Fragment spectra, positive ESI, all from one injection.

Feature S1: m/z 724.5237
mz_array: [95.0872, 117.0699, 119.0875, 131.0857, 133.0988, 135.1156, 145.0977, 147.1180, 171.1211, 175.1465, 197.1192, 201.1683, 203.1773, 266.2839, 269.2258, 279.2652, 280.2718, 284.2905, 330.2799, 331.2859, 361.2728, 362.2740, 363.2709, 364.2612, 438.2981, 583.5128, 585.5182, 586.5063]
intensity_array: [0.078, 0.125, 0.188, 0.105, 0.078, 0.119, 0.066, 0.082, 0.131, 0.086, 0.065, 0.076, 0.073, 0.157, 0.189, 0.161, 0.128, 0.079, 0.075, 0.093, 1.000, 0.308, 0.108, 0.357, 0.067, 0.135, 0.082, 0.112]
ann: [null, "C9H9+", null, "C10H11+", null, "C10H15+", null, "C11H15+", null, null, "C11H17O3+", null, null, "C18H36N+", "C20H29+", null, null, null, "C22H36NO+", "C19H39O4+", "C23H37O3+", null, "C26H35O+", null, "C21H45NO6P+", "C39H67O3+", null, null]
Assignment: Ion formula C41H75NO7P+; adduct and structure open. Elutes at 797 s.

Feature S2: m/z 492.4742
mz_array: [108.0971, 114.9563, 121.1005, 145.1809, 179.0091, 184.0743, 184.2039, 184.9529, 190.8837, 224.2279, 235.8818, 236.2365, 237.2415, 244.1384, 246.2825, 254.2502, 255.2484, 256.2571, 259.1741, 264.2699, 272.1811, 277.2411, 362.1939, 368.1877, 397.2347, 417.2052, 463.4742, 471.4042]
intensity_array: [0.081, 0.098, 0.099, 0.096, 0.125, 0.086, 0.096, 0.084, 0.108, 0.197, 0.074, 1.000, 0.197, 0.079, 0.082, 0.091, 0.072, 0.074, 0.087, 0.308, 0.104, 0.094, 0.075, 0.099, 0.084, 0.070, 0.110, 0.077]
ann: [null, null, "C9H13+", null, null, null, null, null, null, null, null, "C16H30N+", null, null, null, "C16H32NO+", null, null, null, "C18H34N+", null, null, null, null, null, null, null, null]
Assignment: Cer 32:1;O2, C32H63NO3, [M+H-H2O]+; ceramide by its class-specific fragments. Only the total of carbons and double bonds is known. Elutes at 799 s.

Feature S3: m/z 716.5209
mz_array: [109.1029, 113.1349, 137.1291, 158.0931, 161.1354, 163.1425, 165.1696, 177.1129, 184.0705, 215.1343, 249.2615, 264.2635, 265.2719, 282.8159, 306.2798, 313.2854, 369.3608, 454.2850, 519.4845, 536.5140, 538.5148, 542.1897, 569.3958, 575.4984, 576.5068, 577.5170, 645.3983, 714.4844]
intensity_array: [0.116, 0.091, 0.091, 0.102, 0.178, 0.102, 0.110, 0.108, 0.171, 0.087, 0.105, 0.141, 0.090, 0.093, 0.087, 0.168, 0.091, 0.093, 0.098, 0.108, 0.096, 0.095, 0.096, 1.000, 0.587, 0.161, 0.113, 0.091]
ann: [null, null, null, null, null, null, null, null, null, null, null, null, null, null, "C20H36NO+", null, null, null, null, null, null, null, "C32H58O6P+", null, null, "C37H69O4+", null, null]
Assignment: Ion formula C39H75NO8P+; adduct and structure open. Elutes at 791 s.

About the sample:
Sample origin: Homo sapiens
Mass spectrometer: maXis
Material: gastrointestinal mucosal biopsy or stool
Method: aqueous extract, maXis
Title: Human dataset
Repository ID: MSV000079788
